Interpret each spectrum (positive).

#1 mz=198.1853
big peaks [over 33%]	69.0702 [C5H9+] 74.0966 [C4H12N+] 83.0856 [C6H11+] 91.0542 [C7H7+] 95.0856 [C7H11+] 97.0648 [C6H9O+] 97.1012 [C7H13+] 100.0758 [C5H10NO+ (C7H14 lost)] 163.1480 [C12H19+ (H2O + NH3 lost)] 181.1584 [C12H21O+ (NH3 lost)] 198.1851 [precursor]
mid-size peaks [8 to 33%]	55.0547 [C4H7+] 57.0703 [C4H9+] 81.0700 [C6H9+] 86.0600 [C4H8NO+] 107.0854 [C8H11+ (C4H13NO lost)] 114.0916 [C6H12NO+ (C6H12 lost)] 121.1012 [C9H13+ (C3H11NO lost)]
-> Composition C12H24NO+; not identified further. Likely class: Fatty Acyls. It comes off at 4.3 min.
Chance of each structure for C12H25NO2 [M+H-H2O]+: 3-hydroxydodecanamide, CCCCCCCCCC(O)CC(N)=O 0.07; CCCCCCC(O)CCCCC(N)=O (in silico) 0.03; something else 0.90

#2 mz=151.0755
big peaks [over 33%]	123.0805 [C8H11O+ (CO lost)] 151.0758 [precursor]
mid-size peaks [8 to 33%]	79.0544 [C6H7+ (C3H4O2 lost)] 95.0854 [C7H11+ (C2O2 lost)] 100.0244 105.0699 [C8H9+ (CH2O2 lost)] 128.0191 133.0646 [C9H9O+ (H2O lost)]
small peaks [up to 8%]	61.9277 66.9618 80.9168 81.0697 [C6H9+ (C3H2O2 lost)] 95.0492 [C6H7O+ (C3H4O lost)]
-> Composition C9H11O2+; not identified further. It comes off at 3.0 min.

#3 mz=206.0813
big peaks [over 33%]	118.0650 [C8H8N+ (C3H4O3 lost)] 130.0652 [C9H8N+ indolylmethyl (quinolinium)] 146.0600 [C9H8NO+ (C2H4O2 lost)] 160.0755 [C10H10NO+ (CH2O2 lost)] 170.0598 [C11H8NO+ (2 H2O lost)] 188.0704 [C11H10NO2+ (H2O lost)] 206.0812 [precursor]
mid-size peaks [8 to 33%]	132.0807 [C9H10N+ (C2H2O3 lost)] 144.0805 [C10H10N+ (CH2O3 lost)] 189.0740
small peaks [up to 8%]	100.1118 101.1152 116.0526 131.0730 161.0792
-> Indolelactic acid, C11H11NO3, [M+H]+, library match (level 2). SMILES O=C(O)C(O)Cc1c[nH]c2ccccc12. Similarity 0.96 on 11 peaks. It comes off at 2.8 min.

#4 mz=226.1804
big peaks [over 33%]	163.1481 [C12H19+ (CH5NO2 lost)] 180.1746 [C12H22N+ (CH2O2 lost)] 226.1801 [precursor]
mid-size peaks [8 to 33%]	55.0547 [C4H7+] 57.0704 [C4H9+] 67.0545 [C5H7+] 69.0702 [C5H9+] 81.0700 [C6H9+] 83.0856 [C6H11+] 93.0698 [C7H9+] 95.0854 [C7H11+] 97.1012 [C7H13+] 107.0855 [C8H11+] 111.0802 [C7H11O+] 121.1010 [C9H13+] 124.1120 [C8H14N+] 173.1325 181.1584 [C12H21O+ (CH3NO lost)]
-> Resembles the [M+H-H2O]+ spectrum of FA 13:1;O2 (m/z 227.1642); the precursor differs by +HN -O. Ion formula C13H24NO2+. Probably O replaced by NH (such as acid to amide); the site is not known. Treat the relationship as a lead only. It comes off at 4.3 min.

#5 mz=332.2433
big peaks [over 33%]	85.0285 [C4H5O2+] 332.2429 [precursor]
mid-size peaks [8 to 33%]	60.0812 [C3H10N+] 145.0495 [C6H9O4+]
small peaks [up to 8%]	103.0392 144.0447 153.1273 [C10H17O+]
-> CAR 10:0;O, C17H33NO5, [M+H]+; acylcarnitine by its class-specific fragments. It comes off at 3.9 min.

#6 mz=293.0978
big peaks [over 33%]	132.0655 [C5H10NO3+] 160.0604 [C6H10NO4+]
mid-size peaks [8 to 33%]	114.0542 [C5H8NO2+] 293.0961 [precursor]
small peaks [up to 8%]	74.0603 [C3H8NO+] 86.0603 [C4H8NO+] 88.0393 [C3H6NO2+] 161.0640
-> [M+H]+, C10H16N2O8, O=C(O)CN(CCN(CC(=O)O)CC(=O)O)CC(=O)O, EDTA [level 2]. Belongs to Carboxylic acids and derivatives. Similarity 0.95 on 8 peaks. It comes off at 4.3 min.

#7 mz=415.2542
big peaks [over 33%]	89.0597 [C4H9O2+] 133.0858 [C6H13O3+]
mid-size peaks [8 to 33%]	177.1119 [C8H17O4+]
-> C18H38O10, seen as [M+H]+; assigned to Nonaethylene glycol, OCCOCCOCCOCCOCCOCCOCCOCCOCCO. Likely class: Organooxygen compounds. It comes off at 2.6 min.
Chance of each structure for C18H38O10 [M+H]+: Nonaethylene glycol, OCCOCCOCCOCCOCCOCCOCCOCCOCCO 0.92; something else 0.08

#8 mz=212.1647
big peaks [over 33%]	81.0700 [C6H9+] 83.0856 [C6H11+] 93.0700 [C7H9+] 149.1324 [C11H17+ (CH5NO2 lost)] 166.1591 [C11H20N+ (CH2O2 lost)] 212.1642 [precursor]
mid-size peaks [8 to 33%]	67.0547 [C5H7+] 69.0702 [C5H9+] 88.0758 [C4H10NO+] 88.9528 95.0857 [C7H11+] 100.0757 [C5H10NO+] 107.0861 [C8H11+] 121.1008 [C9H13+ (C3H9NO2 lost)] 159.1169 [C12H15+ (2 H2O + NH3 lost)] 167.1429 [C11H19O+ (CH3NO lost)] 184.1695 [C11H22NO+ (CO lost)]
small peaks [up to 8%]	55.0547 [C4H7+]
-> Composition C12H22NO2+; not identified further. It comes off at 3.9 min.

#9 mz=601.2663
big peaks [over 33%]	255.1127 [C15H15N2O2+] 285.1226 [C16H17N2O3+] 301.1180 [C16H17N2O4+]
mid-size peaks [8 to 33%]	224.1074 [C15H14NO+] 283.1070 [C16H15N2O3+] 299.1391 [C17H19N2O3+] 301.1540 [C17H21N2O3+]
small peaks [up to 8%]	90.9792 91.9118 191.1189 227.1162 250.8150 256.1148 267.1137 [C16H15N2O2+] 300.1451
-> Composition C33H37N4O7+; not identified further. Likely class: Tetrapyrroles and derivatives. It comes off at 3.5 min.

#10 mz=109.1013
big peaks [over 33%]	67.0545 [C5H7+ (C3H6 lost)] 109.1012 [precursor]
mid-size peaks [8 to 33%]	81.0700 [C6H9+ (C2H4 lost)] 87.0041
small peaks [up to 8%]	55.0547 [C4H7+ (C4H6 lost)] 69.0702 79.0542 [C6H7+ (C2H6 lost)] 96.0093 107.0853
-> Composition C8H13+; not identified further. It comes off at 3.2 min.

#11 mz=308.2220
big peaks [over 33%]	290.2109 [C18H28NO2+ (H2O lost)] 308.2214 [precursor]
small peaks [up to 8%]	262.2169 291.2148
-> Likely formula C18H29NO3 ([M+H]+, ion C18H30NO3+). It comes off at 3.9 min.
Chance of each structure for C18H29NO3 [M+H]+: 1-hydroxy-12-(5-hydroxy-6-methylpyridin-2-yl)dodecan-6-one, Cc1nc(CCCCCCC(=O)CCCCCO)ccc1O 0.06; 12-(4-hydroxyanilino)dodecanoic acid, O=C(O)CCCCCCCCCCCNc1ccc(O)cc1 0.04; O=C(O)CC1(CN2CC3(CCCCC3)CC2=O)CCCCC1 0.03; something else 0.87

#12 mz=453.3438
big peaks [over 33%]	100.1121 [C6H14N+] 209.1648 [C12H21N2O+] 210.1495 [C12H20NO2+] 435.3333 [C24H43N4O3+ (H2O lost)] 453.3429 [precursor]
mid-size peaks [8 to 33%]	128.0708 [C6H10NO2+] 182.1539 [C11H20NO+] 226.1909 [C12H24N3O+] 336.2278 [C18H30N3O3+]
small peaks [up to 8%]	52.9418 83.0855 [C6H11+] 91.9129 433.9912 436.3343
-> Composition C24H45N4O4+; not identified further. Likely class: Lactams. It comes off at 3.0 min.

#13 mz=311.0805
big peaks [over 33%]	108.0443 [C6H6NO+] 156.0113 [C6H6NO2S+] 156.0768 [C6H10N3O2+] 311.0804 [precursor]
mid-size peaks [8 to 33%]	218.0230 [C6H8N3O4S+ (C6H7N lost)] 245.1031 [C12H13N4O2+ (H2O2S lost)]
small peaks [up to 8%]	68.0498 92.0494 [C6H6N+] 127.0502 [C5H7N2O2+] 154.0611 [C6H8N3O2+] 155.0688 157.0808 173.0583 230.0803
-> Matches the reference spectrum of Sulfadimethoxine. Formula C12H14N4O4S, ion [M+H]+, structure COc1cc(NS(=O)(=O)c2ccc(N)cc2)nc(OC)n1. The isomer Sulfadoxine (COc1ncnc(NS(=O)(=O)c2ccc(N)cc2)c1OC) fits about as well. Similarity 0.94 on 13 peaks. It comes off at 3.6 min.

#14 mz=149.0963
big peaks [over 33%]	93.0697 [C7H9+ (C3H4O lost)] 149.0961 [precursor]
mid-size peaks [8 to 33%]	55.0183 [C3H3O+ (C7H10 lost)] 79.0545 [C6H7+ (C4H6O lost)] 91.0543 [C7H7+ (C3H6O lost)] 107.0855 [C8H11+ (C2H2O lost)] 107.9503 121.0282 121.1012 [C9H13+ (CO lost)] 125.9608 130.9662
small peaks [up to 8%]	59.0449 66.9688 89.9397 90.9028 105.0699 [C8H9+ (C2H4O lost)] 131.0857 [C10H11+ (H2O lost)] 142.9580
-> Composition C10H13O+; not identified further. It comes off at 2.9 min.
Chance of each structure for C10H14O2 [M+H-H2O]+: 4-cyclohexa-1,5-dien-1-ylbutanoic acid, O=C(O)CCCC1=CCCC=C1 0.04; something else 0.96

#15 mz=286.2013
big peaks [over 33%]	85.0285 [C4H5O2+] 286.2009 [precursor]
mid-size peaks [8 to 33%]	60.0812 [C3H10N+] 227.1283 [C12H19O4+ (C3H9N lost)]
small peaks [up to 8%]	97.1011 [C7H13+]
-> Composition C15H28NO4+; not identified further. Likely class: Fatty Acyls. It comes off at 3.4 min.

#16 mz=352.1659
big peaks [over 33%]	120.0807 [C8H10N+ phenylalanine immonium] 188.0705 [C11H10NO2+]
mid-size peaks [8 to 33%]	205.0970 [C11H13N2O2+]
small peaks [up to 8%]	146.0601 [C9H8NO+] 175.0863 [C10H11N2O+] 352.1649 [precursor]
-> Neutral formula C20H21N3O3 ([M+H]+); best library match H-phe-trp-oh, SMILES NC(Cc1ccccc1)C(=O)NC(Cc1c[nH]c2ccccc12)C(=O)O. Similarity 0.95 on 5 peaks. It comes off at 3.1 min.

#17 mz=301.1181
big peaks [over 33%]	241.0974 [C14H13N2O2+ (C2H4O2 lost)] 255.1127 [C15H15N2O2+ (CH2O2 lost)] 256.0963 [C15H14NO3+ (CH3NO lost)] 283.1079 [C16H15N2O3+ (H2O lost)]
mid-size peaks [8 to 33%]	67.0547 [C5H7+] 69.0339 [C4H5O+] 109.1013 [C8H13+] 112.0998 227.1183 [C14H15N2O+ (C2H2O3 lost)] 240.0891 [C14H12N2O2+•] 284.1137 301.1182 [precursor]
small peaks [up to 8%]	111.0437 [C6H7O2+] 129.0546 [C6H9O3+] 210.0925 226.0728 242.1017 256.1181
-> Likely formula C16H16N2O4 ([M+H]+, ion C16H17N2O4+). It comes off at 3.2 min.
Chance of each structure for C16H16N2O4 [M+H]+: C=CC1=C(C)C(=CC2=C(C)C(=CCC(=O)O)C(=O)N2)NC1=O (in silico) 0.05; C=CC1=C(C)C(=O)NC1=CC1=C(C)C(=CCC(=O)O)C(=O)N1 (in silico) 0.05; something else 0.90

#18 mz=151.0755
big peaks [over 33%]	151.0754 [precursor]
mid-size peaks [8 to 33%]	67.0545 [C5H7+ (C4H4O2 lost)] 95.0855 [C7H11+ (C2O2 lost)] 123.0804 [C8H11O+ (CO lost)]
small peaks [up to 8%]	79.0541 [C6H7+ (C3H4O2 lost)] 81.0700 [C6H9+ (C3H2O2 lost)] 93.0701 [C7H9+ (C2H2O2 lost)] 95.0490 100.0242 105.0699 [C8H9+ (CH2O2 lost)] 108.0570 128.0192 132.8291
-> Composition C9H11O2+; not identified further. It comes off at 4.3 min.

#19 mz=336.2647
big peaks [over 33%]	69.0450 [C3H5N2+] 336.2637 [precursor]
mid-size peaks [8 to 33%]	319.2378 [C19H31N2O2+ (NH3 lost)]
small peaks [up to 8%]	54.0853 91.9111 178.9539 297.8358
-> Likely formula C19H33N3O2 ([M+H]+, ion C19H34N3O2+). It comes off at 3.7 min.

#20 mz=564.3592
big peaks [over 33%]	89.0597 [C4H9O2+] 133.0858 [C6H13O3+]
mid-size peaks [8 to 33%]	87.0442 [C4H7O2+] 177.1120 [C8H17O4+]
-> Formula C24H50O13, ion [M+NH4]+. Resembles dodecaethylene glycol (OCCOCCOCCOCCOCCOCCOCCOCCOCCOCCOCCOCCO) but not peak for peak; possibly an isomer. Class: Organic oxygen compounds > Organooxygen compounds. It comes off at 3.0 min.

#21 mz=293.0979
big peaks [over 33%]	132.0655 [C5H10NO3+] 160.0605 [C6H10NO4+]
mid-size peaks [8 to 33%]	86.0601 [C4H8NO+] 114.0549 [C5H8NO2+] 293.0976 [precursor]
small peaks [up to 8%]	88.0393 [C3H6NO2+] 101.0596
-> Putatively EDTA (C10H16N2O8, [M+H]+): O=C(O)CN(CCN(CC(=O)O)CC(=O)O)CC(=O)O. (Carboxylic acids and derivatives). It comes off at 3.7 min.

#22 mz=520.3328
big peaks [over 33%]	89.0597 [C4H9O2+] 133.0858 [C6H13O3+]
mid-size peaks [8 to 33%]	87.0440 [C4H7O2+] 177.1118 [C8H17O4+]
-> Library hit: undecaethylene glycol; C22H46O12; [M+NH4]+; O(CCOCCO)CCOCCOCCOCCOCCOCCOCCOCCOCCO. Class: Organic oxygen compounds / Organooxygen compounds. It comes off at 2.9 min.

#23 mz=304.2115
big peaks [over 33%]	85.0285 [C4H5O2+] 304.2114 [precursor]
mid-size peaks [8 to 33%]	60.0812 [C3H10N+] 145.0494 [C6H9O4+]
small peaks [up to 8%]	97.1010 [C7H13+] 103.0388 [C4H7O3+] 125.0962 [C8H13O+] 144.1019 227.1275 [C12H19O4+ (C3H11NO lost)] 245.1382
-> [M+H]+ of CAR 8:0;O, C15H29NO5 (rule-based lipid annotation). The places of the oxygens and of any double bond are not determined. It comes off at 2.9 min.

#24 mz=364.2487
big peaks [over 33%]	364.2477 [precursor]
mid-size peaks [8 to 33%]	314.2120 [C20H28NO2+ (CH6O2 lost)] 332.2216 [C20H30NO3+ (CH4O lost)] 346.2368 [C21H32NO3+ (H2O lost)]
small peaks [up to 8%]	61.0035 352.0725
-> Likely formula C21H33NO4 ([M+H]+, ion C21H34NO4+). Likely class: Prenol lipids. It comes off at 4.1 min.
Chance of each structure for C21H33NO4 [M+H]+: CCN1CC2CCC(OC)C34C2CC(C13)C1(O)CC(O)C2CC4C1C2O (in silico) 0.06; COC1CC2(O)C3CC4C5(C)CCC(O)C4(C4CC1C(O)C42)C3N(C)C5 (in silico) 0.05; something else 0.89

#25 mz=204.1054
big peaks [over 33%]	81.0700 [C6H9+] 100.1120 [C6H14N+] 158.1000 [C8H16NS+ (CH2O2 lost)] 187.0786 [C9H15O2S+ (NH3 lost)] 204.1053 [precursor]
mid-size peaks [8 to 33%]	55.0547 [C4H7+] 58.9955 [C2H3S+] 73.0109 [C3H5S+] 76.0218 [C2H6NS+] 83.0855 [C6H11+] 86.9898 [C3H3OS+] 105.0004 [C3H5O2S+ (C6H13N lost)] 115.0575 [C6H11S+ (C3H7NO2 lost)] 141.0732 [C8H13S+ (CH5NO2 lost)]
small peaks [up to 8%]	55.0183 61.0110 [C2H5S+] 91.9129 116.0527 [C5H10NS+ (C4H8O2 lost)]
-> Likely formula C9H17NO2S ([M+H]+, ion C9H18NO2S+). Likely class: Carboxylic acids and derivatives. It comes off at 2.9 min.
Chance of each structure for C9H17NO2S [M+H]+: 2-pentyl-1,3-thiazolidine-4-carboxylic acid, CCCCCC1NC(C(=O)O)CS1 0.27; 2-pentan-2-yl-1,3-thiazolidine-4-carboxylic acid, CCCC(C)C1NC(C(=O)O)CS1 0.12; CC(C)CCC1NC(C(=O)O)CS1 (in silico) 0.04; CCC(C)CC1NC(C(=O)O)CS1 (in silico) 0.03; something else 0.54

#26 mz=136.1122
big peaks [over 33%]	136.1121 [precursor]
small peaks [up to 8%]	56.9069 91.0542 [C7H7+ (C2H7N lost)] 93.0698 [C7H9+ (C2H5N lost)] 107.0850 [C8H11+ (CH3N lost)] 116.0011 121.0888 [C8H11N+•]
-> Composition C9H14N+; not identified further. It comes off at 3.3 min.

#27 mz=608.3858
big peaks [over 33%]	89.0597 [C4H9O2+] 133.0859 [C6H13O3+]
mid-size peaks [8 to 33%]	87.0440 [C4H7O2+] 177.1122 [C8H17O4+]
-> C26H54O14, seen as [M+NH4]+; assigned to HO-PEG13-OH, OCCOCCOCCOCCOCCOCCOCCOCCOCCOCCOCCOCCOCCO. Likely class: Organooxygen compounds. It comes off at 3.0 min.
Chance of each structure for C26H54O14 [M+NH4]+: HO-PEG13-OH, OCCOCCOCCOCCOCCOCCOCCOCCOCCOCCOCCOCCOCCO 0.97; something else 0.03

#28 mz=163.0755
big peaks [over 33%]	105.0335 [C7H5O+ (C3H6O lost)]
mid-size peaks [8 to 33%]	100.0243 140.0296 163.0753 [precursor]
small peaks [up to 8%]	107.0859 118.0347 139.9823
-> Composition C10H11O2+; not identified further. It comes off at 4.2 min.
Chance of each structure: 3-hydroxypropyl benzoate, O=C(OCCCO)c1ccccc1 as [M+H-H2O]+ 0.05; Benzoylacetone, CC(=O)CC(=O)c1ccccc1 as [M+H]+ 0.05; Allyl benzoate, C=CCOC(=O)c1ccccc1 as [M+H]+ 0.04; something else 0.86

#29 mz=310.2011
big peaks [over 33%]	85.0285 [C4H5O2+]
mid-size peaks [8 to 33%]	121.1011 [C9H13+] 310.2010 [precursor]
small peaks [up to 8%]	60.0813 [C3H10N+] 79.0543 [C6H7+] 93.0698 [C7H9+] 149.0959 156.0769 251.1282 [C14H19O4+ (C3H9N lost)]
-> Level 3: CAR 10:3 | C17H27NO4 | [M+H]+. Double-bond position and branching are not determined. It comes off at 3.9 min.

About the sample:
Organism or sample type: Homo sapiens
MS platform: Q Exactive
Sample metadata: extract: methanol-water (4:1); sampling clock time: 23:15; time: Visit2; clinical group: sleep deprivation; method: C18 positive mode Q Exactive; material: blood plasma
Project: ONR Primary - Human-Plasma
Repository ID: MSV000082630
